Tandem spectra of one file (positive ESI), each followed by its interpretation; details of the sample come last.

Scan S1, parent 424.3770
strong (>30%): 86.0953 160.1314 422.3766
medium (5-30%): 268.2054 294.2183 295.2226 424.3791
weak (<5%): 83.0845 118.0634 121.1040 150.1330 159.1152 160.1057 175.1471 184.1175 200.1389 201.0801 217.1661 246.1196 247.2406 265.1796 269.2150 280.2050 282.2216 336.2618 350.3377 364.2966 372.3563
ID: No confident match or formula. Elutes at 7.8 min.

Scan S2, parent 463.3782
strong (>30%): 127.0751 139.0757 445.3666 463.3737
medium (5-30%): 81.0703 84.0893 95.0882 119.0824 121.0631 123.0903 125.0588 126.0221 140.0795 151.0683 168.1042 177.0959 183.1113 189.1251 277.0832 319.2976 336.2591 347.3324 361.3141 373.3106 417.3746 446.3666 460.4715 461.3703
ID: Ion formula C29H51O4+; adduct and structure open. (p = 0.90). Elutes at 8.0 min.
Peaks:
  445.3666 C29H49O3+ loss of H2O
  417.3746 C28H49O2+ loss of CH2O2
  373.3106 C25H41O2+ loss of C4H10O2
  347.3324 C24H43O+ loss of C5H8O3
  319.2976 C22H39O+ loss of C7H12O3
  139.0757 C8H11O2+
  127.0751 C7H11O2+
  125.0588 C7H9O2+
  81.0703 C6H9+

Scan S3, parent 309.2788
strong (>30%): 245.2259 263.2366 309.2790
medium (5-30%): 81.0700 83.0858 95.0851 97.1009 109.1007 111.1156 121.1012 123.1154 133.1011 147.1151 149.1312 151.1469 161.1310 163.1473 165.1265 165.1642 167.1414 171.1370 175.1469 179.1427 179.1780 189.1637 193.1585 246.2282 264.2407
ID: Likely formula C20H36O2 ([M+H]+, ion C20H37O2+). Likely class: Fatty Acyls. (p = 0.97). Elutes at 7.9 min.
Peaks:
  309.2790 C20H37O2+ (precursor)
  263.2366 C18H31O+ loss of C2H6O
  245.2259 C18H29+ loss of C2H8O2
  193.1585 C13H21O+ loss of C7H16O
  179.1780 C13H23+ loss of C7H14O2
  179.1427 C12H19O+ loss of C8H18O
  171.1370 C10H19O2+ loss of C10H18
  165.1642 C12H21+ loss of C8H16O2
  165.1265 C11H17O+ loss of C9H20O
  163.1473 C12H19+ loss of C8H18O2
  161.1310 C12H17+ loss of C8H20O2
  151.1469 C11H19+ loss of C9H18O2
  149.1312 C11H17+ loss of C9H20O2
  133.1011 C10H13+ loss of C10H24O2
  123.1154 C9H15+ loss of C11H22O2
  121.1012 C9H13+ loss of C11H24O2
  111.1156 C8H15+ loss of C12H22O2
  109.1007 C8H13+
  97.1009 C7H13+
  95.0851 C7H11+
  83.0858 C6H11+
  81.0700 C6H9+

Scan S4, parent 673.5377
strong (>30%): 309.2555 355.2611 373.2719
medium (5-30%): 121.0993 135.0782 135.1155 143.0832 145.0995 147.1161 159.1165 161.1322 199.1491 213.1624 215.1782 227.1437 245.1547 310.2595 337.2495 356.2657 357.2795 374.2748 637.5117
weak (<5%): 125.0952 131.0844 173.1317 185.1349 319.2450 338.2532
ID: Likely formula C42H72O6 ([M+H]+, ion C42H73O6+). Likely class: Steroids and steroid derivatives. (p = 0.93). Elutes at 8.1 min.
Peaks:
  373.2719 C24H37O3+
  357.2795 C24H37O2+
  355.2611 C24H35O2+
  337.2495 C24H33O+
  319.2450 C17H35O5+
  309.2555 C23H33+
  245.1547 C16H21O2+
  227.1437 C16H19O+
  215.1782 C16H23+
  213.1624 C16H21+
  173.1317 C13H17+
  161.1322 C12H17+
  159.1165 C12H15+
  147.1161 C11H15+
  135.1155 C10H15+
  131.0844 C10H11+
  125.0952 C8H13O+
Chance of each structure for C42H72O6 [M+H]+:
  CCCCCCC(O)CCCCCCCCCCC(=O)OC1CCC2(C)C(CCC3C2CC(=O)C2(C)C(C(C)CCC(=O)O)CCC32)C1 (in silico), p=0.09
  CCCCCCCCC=CCCCCCCCC(=O)OC1CCC2(C)C(C1)CC(O)C1C2CC(O)C2(C)C(C(C)CCC(=O)O)CCC12, p=0.07
  something else, p=0.84

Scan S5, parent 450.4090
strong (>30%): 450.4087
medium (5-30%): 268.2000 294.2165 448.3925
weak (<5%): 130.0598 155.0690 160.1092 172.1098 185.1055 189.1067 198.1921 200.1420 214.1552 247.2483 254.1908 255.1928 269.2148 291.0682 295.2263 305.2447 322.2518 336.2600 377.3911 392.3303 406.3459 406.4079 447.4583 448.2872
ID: No annotation. Elutes at 8.2 min.

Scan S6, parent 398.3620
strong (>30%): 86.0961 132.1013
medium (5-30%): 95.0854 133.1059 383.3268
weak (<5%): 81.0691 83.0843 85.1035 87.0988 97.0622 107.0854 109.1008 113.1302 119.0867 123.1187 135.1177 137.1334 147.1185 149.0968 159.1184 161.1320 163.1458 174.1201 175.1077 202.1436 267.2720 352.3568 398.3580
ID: [M+H]+ of C24H47NO3; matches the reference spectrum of CCCCCCCCCCCCCCCCCC(=O)NC(CC(C)C)C(=O)O. Chain, branch and double-bond positions are not determined. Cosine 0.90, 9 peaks. Elutes at 7.4 min.
Peaks:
  398.3580 C24H48NO3+ (precursor)
  132.1013 C6H14NO2+
  109.1008 C8H13+
  95.0854 C7H11+
  86.0961 C5H12N+
  83.0843 C6H11+
  81.0691 C6H9+

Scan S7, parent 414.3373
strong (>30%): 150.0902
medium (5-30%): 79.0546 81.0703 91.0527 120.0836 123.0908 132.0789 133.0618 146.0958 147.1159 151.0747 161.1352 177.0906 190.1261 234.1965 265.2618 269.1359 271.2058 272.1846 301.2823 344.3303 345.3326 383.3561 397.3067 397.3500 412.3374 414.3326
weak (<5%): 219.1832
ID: Ion formula C27H44NO2+; adduct and structure open. (p = 0.96). Elutes at 7.3 min.
Peaks:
  414.3326 C27H44NO2+ (precursor)
  397.3067 C27H41O2+ loss of NH3
  344.3303 C24H42N+ loss of C3H2O2
  271.2058 C19H27O+ loss of C8H17NO
  177.0906 C11H13O2+
  151.0747 C9H11O2+
  150.0902 C9H12NO+
  147.1159 C11H15+
  146.0958 C10H12N+
  81.0703 C6H9+
  79.0546 C6H7+
Chance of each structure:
  Rubijervine, CC1CCC2C(C)C3C(CC4C5CC=C6CC(O)CCC6(C)C5CC(O)C43C)N2C1 as [M+H]+, p=0.07
  N-(1-oxo-3-phenylpropan-2-yl)octadec-9-enamide, CCCCCCCCC=CCCCCCCCC(=O)NC(C=O)Cc1ccccc1 as [M+H]+, p=0.05
  CCCCCCCCC=CCCCCCCCC(=O)NC(CO)Cc1ccc(O)cc1 as [M+H-H2O]+, p=0.04
  something else, p=0.84

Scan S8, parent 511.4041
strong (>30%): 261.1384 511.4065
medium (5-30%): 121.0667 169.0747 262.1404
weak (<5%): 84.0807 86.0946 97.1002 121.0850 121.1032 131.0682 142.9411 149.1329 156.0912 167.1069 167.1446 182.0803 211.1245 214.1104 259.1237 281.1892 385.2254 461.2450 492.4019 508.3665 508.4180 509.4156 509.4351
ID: Unknown. Elutes at 7.3 min.

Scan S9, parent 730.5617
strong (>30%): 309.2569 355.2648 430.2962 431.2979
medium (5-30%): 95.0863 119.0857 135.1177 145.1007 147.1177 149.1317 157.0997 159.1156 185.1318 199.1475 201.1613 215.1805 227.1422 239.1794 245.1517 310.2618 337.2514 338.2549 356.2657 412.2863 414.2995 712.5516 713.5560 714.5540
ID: Likely formula C44H75NO7 ([M+H]+, ion C44H76NO7+). Likely class: Steroids and steroid derivatives. (p = 0.93). Elutes at 7.6 min.
Peaks:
  712.5516 C44H74NO6+ loss of H2O
  430.2962 C26H40NO4+
  414.2995 C26H40NO3+
  412.2863 C26H38NO3+
  355.2648 C24H35O2+
  337.2514 C24H33O+
  309.2569 C23H33+
  245.1517 C16H21O2+
  239.1794 C18H23+
  227.1422 C16H19O+
  199.1475 C15H19+
  185.1318 C14H17+
  159.1156 C12H15+
  157.0997 C12H13+
  149.1317 C11H17+
  145.1007 C11H13+
  119.0857 C9H11+
  95.0863 C7H11+
Chance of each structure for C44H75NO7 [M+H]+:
  CCCCCCC(O)CCCCCCCCCCC(=O)OC1CCC2(C)C(CCC3C2CC(=O)C2(C)C(C(C)CCC(=O)NCC(=O)O)CCC32)C1 (in silico), p=0.22
  something else, p=0.78

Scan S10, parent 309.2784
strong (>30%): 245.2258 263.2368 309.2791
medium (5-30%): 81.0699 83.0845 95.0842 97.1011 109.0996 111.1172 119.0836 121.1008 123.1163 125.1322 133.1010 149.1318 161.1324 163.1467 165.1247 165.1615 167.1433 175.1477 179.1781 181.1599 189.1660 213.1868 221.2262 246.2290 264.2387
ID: Likely formula C20H36O2 ([M+H]+, ion C20H37O2+). Likely class: Fatty Acyls. (p = 0.96). Elutes at 7.8 min.
Peaks:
  309.2791 C20H37O2+ (precursor)
  263.2368 C18H31O+ loss of C2H6O
  245.2258 C18H29+ loss of C2H8O2
  221.2262 C16H29+ loss of C4H8O2
  179.1781 C13H23+ loss of C7H14O2
  167.1433 C11H19O+ loss of C9H18O
  163.1467 C12H19+ loss of C8H18O2
  161.1324 C12H17+ loss of C8H20O2
  149.1318 C11H17+ loss of C9H20O2
  133.1010 C10H13+ loss of C10H24O2
  125.1322 C9H17+ loss of C11H20O2
  123.1163 C9H15+ loss of C11H22O2
  121.1008 C9H13+ loss of C11H24O2
  111.1172 C8H15+ loss of C12H22O2
  97.1011 C7H13+
  95.0842 C7H11+
  83.0845 C6H11+
  81.0699 C6H9+

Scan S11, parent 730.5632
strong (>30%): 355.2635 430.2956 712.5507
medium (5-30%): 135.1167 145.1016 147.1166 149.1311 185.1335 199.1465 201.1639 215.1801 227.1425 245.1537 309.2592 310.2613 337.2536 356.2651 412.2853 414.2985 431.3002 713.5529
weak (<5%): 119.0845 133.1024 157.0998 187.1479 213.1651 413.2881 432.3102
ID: Likely formula C44H75NO7 ([M+H]+, ion C44H76NO7+). Likely class: Steroids and steroid derivatives. (p = 0.94). Elutes at 7.6 min.
Peaks:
  712.5507 C44H74NO6+ loss of H2O
  430.2956 C26H40NO4+
  414.2985 C26H40NO3+
  412.2853 C26H38NO3+
  355.2635 C24H35O2+
  337.2536 C24H33O+
  245.1537 C16H21O2+
  227.1425 C16H19O+
  215.1801 C16H23+
  201.1639 C15H21+
  199.1465 C15H19+
  149.1311 C11H17+
  147.1166 C11H15+
  145.1016 C11H13+
  135.1167 C10H15+
Chance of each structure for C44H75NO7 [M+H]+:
  CCCCCCC(O)CCCCCCCCCCC(=O)OC1CCC2(C)C(CCC3C2CC(=O)C2(C)C(C(C)CCC(=O)NCC(=O)O)CCC32)C1 (in silico), p=0.22
  something else, p=0.78

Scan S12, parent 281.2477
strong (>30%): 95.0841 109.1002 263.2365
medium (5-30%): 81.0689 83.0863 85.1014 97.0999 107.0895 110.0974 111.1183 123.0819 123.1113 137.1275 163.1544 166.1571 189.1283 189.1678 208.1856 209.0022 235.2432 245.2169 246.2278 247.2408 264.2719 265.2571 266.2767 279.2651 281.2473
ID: Ion formula C18H33O2+; adduct and structure open. (p = 0.98). Elutes at 7.3 min.
Peaks:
  281.2473 C18H33O2+ (precursor)
  263.2365 C18H31O+ loss of H2O
  109.1002 C8H13+ loss of C10H20O2
  97.0999 C7H13+ loss of C11H20O2
  85.1014 C6H13+ loss of C12H20O2
  83.0863 C6H11+ loss of C12H22O2
  81.0689 C6H9+

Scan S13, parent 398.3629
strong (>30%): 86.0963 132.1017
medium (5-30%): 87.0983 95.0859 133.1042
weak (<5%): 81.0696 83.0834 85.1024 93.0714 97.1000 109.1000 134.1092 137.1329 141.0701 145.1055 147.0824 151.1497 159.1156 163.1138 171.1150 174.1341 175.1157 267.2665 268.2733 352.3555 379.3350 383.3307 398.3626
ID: Level 2: C24H47NO3 | [M+H]+ | CCCCCCCCCCCCCCCCCC(=O)NC(CC(C)C)C(=O)O Branching and double-bond position are not determined by this spectrum. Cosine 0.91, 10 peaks. Elutes at 7.4 min.
Peaks:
  398.3626 C24H48NO3+ (precursor)
  267.2665 C18H35O+ loss of C6H13NO2
  137.1329 C10H17+
  132.1017 C6H14NO2+
  109.1000 C8H13+
  97.1000 C7H13+
  95.0859 C7H11+
  86.0963 C5H12N+
  81.0696 C6H9+

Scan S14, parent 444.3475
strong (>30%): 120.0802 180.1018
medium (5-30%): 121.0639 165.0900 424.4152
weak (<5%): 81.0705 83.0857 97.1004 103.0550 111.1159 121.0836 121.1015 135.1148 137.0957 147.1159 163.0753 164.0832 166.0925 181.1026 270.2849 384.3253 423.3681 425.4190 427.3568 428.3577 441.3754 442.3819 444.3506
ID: Likely formula C28H45NO3 ([M+H]+, ion C28H46NO3+). Likely class: Carboxylic acids and derivatives. (p = 0.97). Elutes at 7.5 min.
Peaks:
  444.3506 C28H46NO3+ (precursor)
  180.1018 C10H14NO2+
  165.0900 C10H13O2+
  121.0639 C8H9O+
  120.0802 C8H10N+
  103.0550 C8H7+
Chance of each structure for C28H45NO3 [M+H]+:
  CCCCCCCCCCCCCCCC=CC(=O)NC(Cc1ccccc1)C(=O)OC (in silico), p=0.19
  something else, p=0.81

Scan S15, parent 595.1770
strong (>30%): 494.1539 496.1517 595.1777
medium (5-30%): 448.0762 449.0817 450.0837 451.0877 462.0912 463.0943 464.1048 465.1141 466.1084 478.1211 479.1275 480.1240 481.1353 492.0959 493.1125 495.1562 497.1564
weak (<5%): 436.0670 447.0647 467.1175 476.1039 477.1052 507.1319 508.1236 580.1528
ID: Not annotated. Elutes at 7.2 min.

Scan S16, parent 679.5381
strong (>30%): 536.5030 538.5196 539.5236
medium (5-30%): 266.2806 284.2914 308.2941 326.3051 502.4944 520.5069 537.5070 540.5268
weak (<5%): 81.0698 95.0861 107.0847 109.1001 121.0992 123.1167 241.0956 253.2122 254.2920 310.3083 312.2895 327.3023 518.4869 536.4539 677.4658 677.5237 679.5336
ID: [M+H]+ of PE-Cer 34:0;O3, C36H75N2O7P. (p = 0.94). Elutes at 8.0 min.
Peaks:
  679.5336 C36H76N2O7P+ (precursor)
  538.5196 C34H68NO3+ loss of C2H8NO4P
  536.5030 C34H66NO3+ loss of C2H10NO4P
  520.5069 C34H66NO2+ loss of C2H10NO5P
  502.4944 C34H64NO+ loss of C2H12NO6P
  326.3051 C20H40NO2+
  308.2941 C20H38NO+

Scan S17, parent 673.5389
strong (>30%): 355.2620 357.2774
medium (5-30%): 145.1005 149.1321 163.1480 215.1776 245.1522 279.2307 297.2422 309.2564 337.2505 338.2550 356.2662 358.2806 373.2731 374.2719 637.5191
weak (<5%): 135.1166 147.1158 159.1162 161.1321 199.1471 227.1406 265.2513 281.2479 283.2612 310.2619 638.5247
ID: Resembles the [M+H]+ spectrum of *OC1CCC2(C)C(C1)CC(O)C1C2CC(O)C2(C)C(C(C)CCC(=O)O)CCC12 with * = one 12:1 acyl chain (m/z 589.4463); the precursor differs by +C6H12. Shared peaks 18, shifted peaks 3. That gives C42H72O6 ([M+H]+). Treat the relationship as a lead only. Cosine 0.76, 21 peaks. Elutes at 8.2 min.
Peaks:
  637.5191 C42H69O4+ loss of 2 H2O
  373.2731 C24H37O3+
  357.2774 C24H37O2+
  355.2620 C24H35O2+
  337.2505 C24H33O+
  309.2564 C23H33+
  279.2307 C18H31O2+
  265.2513 C18H33O+
  245.1522 C16H21O2+
  215.1776 C16H23+
  199.1471 C15H19+
  163.1480 C12H19+
  161.1321 C12H17+
  159.1162 C12H15+
  147.1158 C11H15+
  145.1005 C11H13+

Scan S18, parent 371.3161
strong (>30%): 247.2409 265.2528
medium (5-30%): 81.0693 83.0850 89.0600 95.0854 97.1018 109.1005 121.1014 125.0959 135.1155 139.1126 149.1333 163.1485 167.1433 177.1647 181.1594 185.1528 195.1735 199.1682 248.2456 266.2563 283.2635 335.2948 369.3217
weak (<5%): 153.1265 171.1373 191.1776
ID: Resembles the [M+H]+ spectrum of MG 18:1 (m/z 357.2999); the precursor differs by +CH2. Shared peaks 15, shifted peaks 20. That gives C22H42O4 ([M+H]+). The link is tentative. Elutes at 7.1 min.
Peaks:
  283.2635 C18H35O2+ loss of C4H8O2
  265.2528 C18H33O+ loss of C4H10O3
  199.1682 C12H23O2+ loss of C10H20O2
  195.1735 C13H23O+ loss of C9H20O3
  185.1528 C11H21O2+ loss of C11H22O2
  181.1594 C12H21O+ loss of C10H22O3
  171.1373 C10H19O2+
  167.1433 C11H19O+
  163.1485 C12H19+
  153.1265 C10H17O+
  149.1333 C11H17+
  135.1155 C10H15+
  125.0959 C8H13O+
  121.1014 C9H13+
  109.1005 C8H13+
  97.1018 C7H13+
  95.0854 C7H11+
  83.0850 C6H11+
  81.0693 C6H9+

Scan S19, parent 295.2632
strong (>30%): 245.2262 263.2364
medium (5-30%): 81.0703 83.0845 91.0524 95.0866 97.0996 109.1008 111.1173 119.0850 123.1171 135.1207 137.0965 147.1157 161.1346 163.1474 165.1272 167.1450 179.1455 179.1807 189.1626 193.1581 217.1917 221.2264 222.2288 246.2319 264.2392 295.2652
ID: Ion formula C19H35O2+; adduct and structure open. Likely class: Fatty Acyls. (p = 1.00). Elutes at 7.6 min.
Peaks:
  295.2652 C19H35O2+ (precursor)
  263.2364 C18H31O+ loss of CH4O
  245.2262 C18H29+ loss of CH6O2
  221.2264 C16H29+ loss of C3H6O2
  193.1581 C13H21O+ loss of C6H14O
  165.1272 C11H17O+ loss of C8H18O
  163.1474 C12H19+ loss of C7H16O2
  147.1157 C11H15+ loss of C8H20O2
  137.0965 C9H13O+ loss of C10H22O
  123.1171 C9H15+ loss of C10H20O2
  119.0850 C9H11+ loss of C10H24O2
  111.1173 C8H15+ loss of C11H20O2
  109.1008 C8H13+ loss of C11H22O2
  83.0845 C6H11+
  81.0703 C6H9+

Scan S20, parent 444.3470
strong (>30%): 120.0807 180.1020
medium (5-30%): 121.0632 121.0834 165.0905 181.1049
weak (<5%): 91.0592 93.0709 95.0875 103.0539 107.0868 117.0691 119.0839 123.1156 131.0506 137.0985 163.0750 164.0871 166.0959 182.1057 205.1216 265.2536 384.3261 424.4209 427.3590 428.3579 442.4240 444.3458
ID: Likely formula C28H45NO3 ([M+H]+, ion C28H46NO3+). Likely class: Carboxylic acids and derivatives. (p = 0.99). Elutes at 7.5 min.
Peaks:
  444.3458 C28H46NO3+ (precursor)
  180.1020 C10H14NO2+
  165.0905 C10H13O2+
  120.0807 C8H10N+
Chance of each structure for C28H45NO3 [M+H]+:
  CCCCCCCCCCCCCCCC=CC(=O)NC(Cc1ccccc1)C(=O)OC (in silico), p=0.19
  something else, p=0.81

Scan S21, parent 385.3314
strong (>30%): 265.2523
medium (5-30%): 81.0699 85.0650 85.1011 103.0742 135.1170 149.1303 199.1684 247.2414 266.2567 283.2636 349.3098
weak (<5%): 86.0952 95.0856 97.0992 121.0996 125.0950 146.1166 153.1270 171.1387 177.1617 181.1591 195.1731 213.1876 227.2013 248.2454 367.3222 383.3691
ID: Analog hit: MG 18:1 | [M+H]+ | delta +28.0313 | +C2H4. (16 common, 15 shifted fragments) Formula C23H44O4, [M+H]+. The scaffold is a hypothesis. Elutes at 7.4 min.
Peaks:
  367.3222 C23H43O3+ loss of H2O
  283.2636 C18H35O2+ loss of C5H10O2
  265.2523 C18H33O+ loss of C5H12O3
  227.2013 C14H27O2+ loss of C9H18O2
  199.1684 C12H23O2+ loss of C11H22O2
  195.1731 C13H23O+ loss of C10H22O3
  181.1591 C12H21O+
  171.1387 C10H19O2+
  153.1270 C10H17O+
  135.1170 C10H15+
  125.0950 C8H13O+
  103.0742 C5H11O2+
  95.0856 C7H11+
  85.1011 C6H13+
  81.0699 C6H9+

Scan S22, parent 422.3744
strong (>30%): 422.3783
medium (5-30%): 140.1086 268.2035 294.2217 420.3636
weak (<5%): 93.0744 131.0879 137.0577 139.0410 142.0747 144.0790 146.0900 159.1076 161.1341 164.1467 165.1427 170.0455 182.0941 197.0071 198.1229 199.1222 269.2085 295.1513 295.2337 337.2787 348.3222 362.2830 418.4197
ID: No annotation. Elutes at 8.0 min.

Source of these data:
Source: Homo sapiens
Instrument: maXis
Method: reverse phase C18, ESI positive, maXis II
Clinical group: healthy
Extract: methanol-water (1:1)
Material: feces
Project: twin study
Tags: fecal, NAFLD, twins
MassIVE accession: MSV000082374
